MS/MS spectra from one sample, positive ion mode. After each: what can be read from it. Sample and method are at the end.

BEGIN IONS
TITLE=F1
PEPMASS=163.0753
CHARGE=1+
55.054 15 C4H7+
57.070 26
69.033 13 C4H5O+
73.028 5 C3H5O2+
73.064 5
75.026 13
83.085 6
84.960 26
85.028 13 C4H5O2+
89.060 44
101.964 5
102.037 11
105.033 85 C7H5O+
107.049 5 C7H7O+
107.070 5
107.085 5 C8H11+
117.070 11 C9H9+
121.065 44 C8H9O+
131.049 20 C9H7O+
135.080 5 C9H11O+
145.064 20 C10H9O+
163.075 100 C10H11O2+ (precursor)
END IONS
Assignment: Composition C10H11O2+; not identified further. Possibly formed in the source. Retention time: 7.1 min.

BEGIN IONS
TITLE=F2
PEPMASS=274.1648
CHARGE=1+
105.070 13 C8H9+
133.065 69 C9H9O+
137.060 100 C8H9O2+
138.063 5
149.060 6 C9H9O2+
163.075 7 C10H11O2+
165.091 52 C10H13O2+
175.075 5 C11H11O2+
203.107 4 C13H15O2+
221.117 6 C13H17O3+
END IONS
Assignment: Composition C13H24NO5+; not identified further. Retention time: 7.1 min.

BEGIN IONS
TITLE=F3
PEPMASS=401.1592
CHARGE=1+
99.044 15 C5H7O2+
123.044 22 C7H7O2+
155.070 38 C8H11O3+
161.059 10 C10H9O2+
167.070 74 C9H11O3+
168.073 10
181.049 9 C9H9O4+
183.065 100 C9H11O4+
205.086 10 C12H13O3+
217.086 26 C13H13O3+
223.060 55 C11H11O5+
247.075 10
248.082 8
249.076 31 C13H13O5+
279.100 9 C18H15O3+
291.101 11 C19H15O3+
307.097 10 C19H15O4+
308.104 9
315.086 32 C17H15O6+
330.109 42 C18H18O6+•
368.124 9
383.149 30 C22H23O6+
END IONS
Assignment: Composition C22H25O7+; not identified further. Retention time: 7.1 min.
Structure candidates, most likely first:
  syringaresinol, COc1cc(C2OCC3C(c4cc(OC)c(O)c(OC)c4)OCC23)cc(OC)c1O as [M+H-H2O]+, p=30%
  C=C1C(=C)C(c2cc(OC)c(O)c(OC)c2)OC1c1cc(OC)c(O)c(OC)c1 as [M+H]+, p=22%
  something else, p=48%

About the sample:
The study covers: Aspergillaceae sp., Meruliaceae sp.
MS platform: Q Exactive Plus
Material: unwetted wood shavings
Extract: 50/50 methanol/water
Project: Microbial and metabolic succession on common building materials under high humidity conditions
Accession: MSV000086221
